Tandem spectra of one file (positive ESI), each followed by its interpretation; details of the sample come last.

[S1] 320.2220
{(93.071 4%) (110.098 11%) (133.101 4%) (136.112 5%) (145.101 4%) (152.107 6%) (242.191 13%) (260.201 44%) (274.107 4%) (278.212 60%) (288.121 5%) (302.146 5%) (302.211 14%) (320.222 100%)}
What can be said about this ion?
The ion is C19H30NO3+. Confidence 1.00. Retention time: 5.9 min.
Peaks:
m/z 320.222 C19H30NO3+ precursor
m/z 302.211 C19H28NO2+ (H2O lost)
m/z 278.212 C17H28NO2+ (C2H2O lost)
m/z 260.201 C17H26NO+ (C2H4O2 lost)
m/z 242.191 C17H24N+ (C2H6O3 lost)
m/z 152.107 C9H14NO+
m/z 145.101 C11H13+
m/z 136.112 C9H14N+
m/z 133.101 C10H13+

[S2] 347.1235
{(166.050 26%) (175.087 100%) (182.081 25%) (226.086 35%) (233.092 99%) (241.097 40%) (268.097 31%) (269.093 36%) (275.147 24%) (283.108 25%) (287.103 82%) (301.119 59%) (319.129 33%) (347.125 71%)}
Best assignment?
C17H19N2O6+; most likely C17H18N2O6 as [M+H]+. No structure assigned. Confidence 0.76. Retention time: 5.9 min.
Peaks:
m/z 347.125 C17H19N2O6+ precursor
m/z 319.129 C16H19N2O5+ (CO lost)
m/z 301.119 C16H17N2O4+ (CH2O2 lost)
m/z 287.103 C15H15N2O4+ (C2H4O2 lost)
m/z 283.108 C16H15N2O3+ (CH2O2 + H2O lost)
m/z 269.093 C15H13N2O3+ (C2H6O3 lost)
m/z 268.097 C16H14NO3+ (CH5NO3 lost)
m/z 241.097 C14H13N2O2+
m/z 233.092 C12H13N2O3+
m/z 226.086 C14H12NO2+
m/z 182.081 C9H12NO3+
m/z 175.087 C10H11N2O+
m/z 166.050 C8H8NO3+

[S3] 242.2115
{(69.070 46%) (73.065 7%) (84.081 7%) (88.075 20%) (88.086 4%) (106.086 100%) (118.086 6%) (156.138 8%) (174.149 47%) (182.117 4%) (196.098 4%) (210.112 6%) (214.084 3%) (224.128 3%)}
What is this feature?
The ion is C14H28NO2+. Confidence 0.99. Retention time: 6.0 min.
Peaks:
m/z 174.149 C9H20NO2+ (C5H8 lost)
m/z 156.138 C9H18NO+ (C5H10O lost)
m/z 118.086 C5H12NO2+
m/z 106.086 C4H12NO2+
m/z 88.075 C4H10NO+
m/z 84.081 C5H10N+
m/z 73.065 C4H9O+
m/z 69.070 C5H9+

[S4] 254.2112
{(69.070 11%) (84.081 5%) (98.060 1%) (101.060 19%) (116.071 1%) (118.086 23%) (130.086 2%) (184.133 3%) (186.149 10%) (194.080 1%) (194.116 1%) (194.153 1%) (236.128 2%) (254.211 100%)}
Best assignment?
The ion is C15H28NO2+. Confidence 1.00. Retention time: 6.3 min.
Peaks:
m/z 254.211 C15H28NO2+ precursor
m/z 186.149 C10H20NO2+ (C5H8 lost)
m/z 184.133 C10H18NO2+ (C5H10 lost)
m/z 130.086 C6H12NO2+
m/z 118.086 C5H12NO2+
m/z 116.071 C5H10NO2+
m/z 101.060 C5H9O2+
m/z 84.081 C5H10N+
m/z 69.070 C5H9+

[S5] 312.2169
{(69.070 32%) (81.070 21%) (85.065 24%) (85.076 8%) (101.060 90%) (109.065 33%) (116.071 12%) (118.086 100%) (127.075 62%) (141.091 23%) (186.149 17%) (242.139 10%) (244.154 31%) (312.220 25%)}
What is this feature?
The ion is C17H30NO4+. Confidence 0.93. Retention time: 6.3 min.
Peaks:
m/z 312.220 C17H30NO4+ precursor
m/z 244.154 C12H22NO4+ (C5H8 lost)
m/z 242.139 C12H20NO4+ (C5H10 lost)
m/z 186.149 C10H20NO2+
m/z 141.091 C8H13O2+
m/z 127.075 C7H11O2+
m/z 118.086 C5H12NO2+
m/z 116.071 C5H10NO2+
m/z 109.065 C7H9O+
m/z 101.060 C5H9O2+
m/z 85.065 C5H9O+
m/z 81.070 C6H9+
m/z 69.070 C5H9+

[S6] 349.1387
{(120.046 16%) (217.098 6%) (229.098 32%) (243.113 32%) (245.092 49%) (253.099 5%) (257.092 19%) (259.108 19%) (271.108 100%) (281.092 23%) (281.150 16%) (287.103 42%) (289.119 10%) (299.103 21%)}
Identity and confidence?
C17H21N2O6+; most likely C17H20N2O6 as [M+H]+. No structure assigned. Confidence 0.96. Retention time: 6.3 min.
Peaks:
m/z 299.103 C16H15N2O4+ (CH6O2 lost)
m/z 287.103 C15H15N2O4+ (C2H6O2 lost)
m/z 281.092 C16H13N2O3+ (CH8O3 lost)
m/z 271.108 C15H15N2O3+ (C2H6O3 lost)
m/z 259.108 C14H15N2O3+ (C3H6O3 lost)
m/z 257.092 C14H13N2O3+ (C3H8O3 lost)
m/z 245.092 C13H13N2O3+
m/z 243.113 C14H15N2O2+
m/z 229.098 C13H13N2O2+
m/z 217.098 C12H13N2O2+

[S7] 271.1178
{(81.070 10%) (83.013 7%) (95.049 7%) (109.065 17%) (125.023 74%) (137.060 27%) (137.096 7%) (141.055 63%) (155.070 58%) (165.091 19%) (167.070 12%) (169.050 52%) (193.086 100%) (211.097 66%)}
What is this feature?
C13H19O6+; most likely C13H18O6 as [M+H]+. No structure assigned. Confidence 0.99. Retention time: 6.9 min.
Peaks:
m/z 211.097 C11H15O4+ (C2H4O2 lost)
m/z 193.086 C11H13O3+ (C2H6O3 lost)
m/z 169.050 C8H9O4+
m/z 167.070 C9H11O3+
m/z 165.091 C10H13O2+
m/z 155.070 C8H11O3+
m/z 141.055 C7H9O3+
m/z 137.096 C9H13O+
m/z 137.060 C8H9O2+
m/z 125.023 C6H5O3+
m/z 109.065 C7H9O+
m/z 95.049 C6H7O+
m/z 83.013 C4H3O2+
m/z 81.070 C6H9+
Candidates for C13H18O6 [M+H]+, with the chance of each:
CC(=O)OC(C)CC(O)Cc1cc(O)c(C)c(=O)o1 (in silico) 0.12
something else 0.88

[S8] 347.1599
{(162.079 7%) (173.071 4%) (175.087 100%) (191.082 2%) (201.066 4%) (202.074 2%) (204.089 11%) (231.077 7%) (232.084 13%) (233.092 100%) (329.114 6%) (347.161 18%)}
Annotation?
C18H23N2O5+; most likely C18H22N2O5 as [M+H]+. No structure assigned. Confidence 0.76. Retention time: 6.9 min.
Peaks:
m/z 347.161 C18H23N2O5+ precursor
m/z 233.092 C12H13N2O3+
m/z 232.084 C12H12N2O3+•
m/z 231.077 C12H11N2O3+
m/z 204.089 C11H12N2O2+•
m/z 175.087 C10H11N2O+

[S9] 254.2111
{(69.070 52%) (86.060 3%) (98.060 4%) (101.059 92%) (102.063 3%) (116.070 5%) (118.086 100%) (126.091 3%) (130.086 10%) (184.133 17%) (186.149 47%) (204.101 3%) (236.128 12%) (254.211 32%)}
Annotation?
The ion is C15H28NO2+. Confidence 1.00. Retention time: 7.2 min.
Peaks:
m/z 254.211 C15H28NO2+ precursor
m/z 186.149 C10H20NO2+ (C5H8 lost)
m/z 184.133 C10H18NO2+ (C5H10 lost)
m/z 130.086 C6H12NO2+
m/z 118.086 C5H12NO2+
m/z 116.070 C5H10NO2+
m/z 101.059 C5H9O2+
m/z 69.070 C5H9+

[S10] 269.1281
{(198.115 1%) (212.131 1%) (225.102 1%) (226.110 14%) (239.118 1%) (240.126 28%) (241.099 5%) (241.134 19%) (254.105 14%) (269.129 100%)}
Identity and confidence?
C16H17N2O2+; most likely C16H16N2O2 as [M+H]+. No structure assigned. Confidence 0.84. Retention time: 7.4 min.
Peaks:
m/z 269.129 C16H17N2O2+ precursor
m/z 254.105 C15H14N2O2+•
m/z 241.134 C15H17N2O+ (CO lost)
m/z 240.126 C15H16N2O+•
m/z 226.110 C14H14N2O+•
m/z 225.102 C14H13N2O+ (C2H4O lost)

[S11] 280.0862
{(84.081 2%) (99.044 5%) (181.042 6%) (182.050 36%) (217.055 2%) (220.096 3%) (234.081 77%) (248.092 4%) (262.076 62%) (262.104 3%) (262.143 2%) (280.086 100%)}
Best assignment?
C11H14N5O2S+; most likely C11H13N5O2S as [M+H]+. No structure assigned. Confidence 0.99. Retention time: 7.4 min.
Peaks:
m/z 280.086 C11H14N5O2S+ precursor
m/z 262.076 C11H12N5OS+ (H2O lost)
m/z 234.081 C10H12N5S+ (CH2O2 lost)
m/z 182.050 C6H8N5S+ (C5H6O2 lost)
m/z 99.044 C5H7O2+
Candidates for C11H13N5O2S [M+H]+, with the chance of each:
CSc1nc(NCC=C(C)C(=O)O)c2[nH]cnc2n1 (in silico) 0.22
something else 0.78

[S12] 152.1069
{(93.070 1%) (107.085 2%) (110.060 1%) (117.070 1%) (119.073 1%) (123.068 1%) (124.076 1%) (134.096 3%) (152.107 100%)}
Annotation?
C9H14NO+; most likely C9H13NO as [M+H]+. No structure assigned. Class: Pyridines and derivatives. Confidence 0.86. Retention time: 7.5 min.
Peaks:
m/z 152.107 C9H14NO+ precursor
m/z 134.096 C9H12N+ (H2O lost)
m/z 124.076 C7H10NO+ (C2H4 lost)
m/z 123.068 C7H9NO+•
m/z 119.073 C8H9N+•
m/z 117.070 C9H9+ (H2O + NH3 lost)
m/z 110.060 C6H8NO+ (C3H6 lost)
m/z 107.085 C8H11+ (CH3NO lost)
m/z 93.070 C7H9+ (C2H5NO lost)

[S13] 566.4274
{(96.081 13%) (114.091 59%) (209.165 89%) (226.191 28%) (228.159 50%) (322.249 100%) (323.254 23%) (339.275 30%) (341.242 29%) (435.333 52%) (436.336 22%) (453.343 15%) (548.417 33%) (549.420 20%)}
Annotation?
Best ion formula, uncertain: C30H56N5O5+. Confidence 0.64. Retention time: 7.7 min.
Peaks:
m/z 548.417 C30H54N5O4+ (H2O lost)
m/z 453.343 C24H45N4O4+
m/z 435.333 C24H43N4O3+
m/z 339.275 C18H35N4O2+
m/z 322.249 C18H32N3O2+
m/z 228.159 C12H22NO3+
m/z 226.191 C12H24N3O+
m/z 209.165 C12H21N2O+
m/z 114.091 C6H12NO+
m/z 96.081 C6H10N+
Candidates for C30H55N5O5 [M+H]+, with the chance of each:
O=C1CCCCCNC(=O)CCCCCNC(=O)CCCCCNC(=O)CCCCCNC(=O)CCCCCN1 0.11
N#CCCCCCNC(=O)CCCCCNC(=O)CCCCCNC(=O)CCCCCNC(=O)CCCCCO (in silico) 0.07
something else 0.82

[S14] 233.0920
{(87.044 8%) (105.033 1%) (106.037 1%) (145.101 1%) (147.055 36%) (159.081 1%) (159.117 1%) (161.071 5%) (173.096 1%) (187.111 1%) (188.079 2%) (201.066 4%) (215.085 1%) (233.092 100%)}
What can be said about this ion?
C12H13N2O3+; most likely C12H12N2O3 as [M+H]+. No structure assigned. Confidence 0.97. Retention time: 7.8 min.
Peaks:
m/z 233.092 C12H13N2O3+ precursor
m/z 201.066 C11H9N2O2+ (CH4O lost)
m/z 161.071 C9H9N2O+ (C3H4O2 lost)
m/z 147.055 C8H7N2O+ (C4H6O2 lost)
m/z 87.044 C4H7O2+
Candidates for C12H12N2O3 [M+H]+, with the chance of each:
methyl 3-(4-oxoquinazolin-3-yl)propanoate, COC(=O)CCn1cnc2ccccc2c1=O 0.23
something else 0.77

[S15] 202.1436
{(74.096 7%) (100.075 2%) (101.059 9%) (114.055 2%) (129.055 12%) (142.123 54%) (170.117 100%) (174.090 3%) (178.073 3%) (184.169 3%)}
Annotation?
C10H20NO3+; most likely C10H19NO3 as [M+H]+. No structure assigned. Confidence 0.99. Retention time: 7.8 min.
Peaks:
m/z 170.117 C9H16NO2+ (CH4O lost)
m/z 142.123 C8H16NO+ (C2H4O2 lost)
m/z 129.055 C6H9O3+ (C4H11N lost)
m/z 101.059 C5H9O2+
m/z 74.096 C4H12N+
Candidates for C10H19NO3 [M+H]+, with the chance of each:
CCCCNC(=O)CCCC(=O)OC (in silico) 0.06
COC(=O)CCCC(=O)NCC(C)C (in silico) 0.05
something else 0.89

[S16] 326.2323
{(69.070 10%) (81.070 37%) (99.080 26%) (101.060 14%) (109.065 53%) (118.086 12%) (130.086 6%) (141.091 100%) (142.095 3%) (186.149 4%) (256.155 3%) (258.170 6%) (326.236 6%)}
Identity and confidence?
The ion is C18H32NO4+. Confidence 0.99. Retention time: 7.9 min.
Peaks:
m/z 258.170 C13H24NO4+ (C5H8 lost)
m/z 141.091 C8H13O2+
m/z 130.086 C6H12NO2+
m/z 118.086 C5H12NO2+
m/z 109.065 C7H9O+
m/z 101.060 C5H9O2+
m/z 99.080 C6H11O+
m/z 81.070 C6H9+
m/z 69.070 C5H9+

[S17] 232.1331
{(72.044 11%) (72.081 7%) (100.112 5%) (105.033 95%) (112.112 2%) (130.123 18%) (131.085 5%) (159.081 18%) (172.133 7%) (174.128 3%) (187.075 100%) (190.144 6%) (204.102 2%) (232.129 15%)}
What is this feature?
The ion is C14H18NO2+. Confidence 0.99. Retention time: 7.9 min.
Peaks:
m/z 187.075 C12H11O2+ (C2H7N lost)
m/z 159.081 C11H11O+ (C3H7NO lost)
m/z 131.085 C10H11+
m/z 105.033 C7H5O+
m/z 100.112 C6H14N+
m/z 72.081 C4H10N+
m/z 72.044 C3H6NO+

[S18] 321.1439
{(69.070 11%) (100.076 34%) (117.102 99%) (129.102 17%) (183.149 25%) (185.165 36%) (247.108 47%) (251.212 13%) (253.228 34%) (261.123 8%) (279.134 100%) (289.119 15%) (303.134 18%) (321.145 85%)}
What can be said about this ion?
Best ion formula, uncertain: C16H21N2O5+. Confidence 0.78. Retention time: 8.0 min.
Peaks:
m/z 321.145 C16H21N2O5+ precursor
m/z 303.134 C16H19N2O4+ (H2O lost)
m/z 279.134 C14H19N2O4+ (C2H2O lost)
m/z 261.123 C14H17N2O3+ (C2H4O2 lost)
m/z 247.108 C13H15N2O3+ (C3H6O2 lost)
m/z 129.102 C6H13N2O+
m/z 117.102 C5H13N2O+
m/z 100.076 C5H10NO+
m/z 69.070 C5H9+

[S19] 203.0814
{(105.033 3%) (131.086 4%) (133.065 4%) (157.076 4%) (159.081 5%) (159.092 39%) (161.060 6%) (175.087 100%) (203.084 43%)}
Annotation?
The ion is C11H11N2O2+. Confidence 1.00. Retention time: 8.7 min.
Peaks:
m/z 175.087 C10H11N2O+ (CO lost)
m/z 161.060 C10H9O2+ (CH2N2 lost)
m/z 159.092 C10H11N2+ (CO2 lost)
m/z 157.076 C10H9N2+ (CH2O2 lost)
m/z 133.065 C9H9O+ (C2H2N2O lost)
m/z 131.086 C10H11+ (CN2O2 lost)

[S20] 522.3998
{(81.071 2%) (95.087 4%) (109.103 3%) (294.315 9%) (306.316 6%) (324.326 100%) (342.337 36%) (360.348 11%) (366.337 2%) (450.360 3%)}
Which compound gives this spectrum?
C27H56NO8+; most likely C27H55NO8 as [M+H]+. No structure assigned. Confidence 0.96. Retention time: 8.7 min.
Peaks:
m/z 360.348 C21H46NO3+
m/z 342.337 C21H44NO2+
m/z 324.326 C21H42NO+
m/z 294.315 C20H40N+

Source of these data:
Source given for the study: environmental samples
Acquired on: Q Exactive
Preparation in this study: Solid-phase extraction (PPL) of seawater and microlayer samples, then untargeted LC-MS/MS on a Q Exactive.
Setting: seaspray mesocosm
Extract: solid-phase extraction (PPL)
Material: total organic matter
Project: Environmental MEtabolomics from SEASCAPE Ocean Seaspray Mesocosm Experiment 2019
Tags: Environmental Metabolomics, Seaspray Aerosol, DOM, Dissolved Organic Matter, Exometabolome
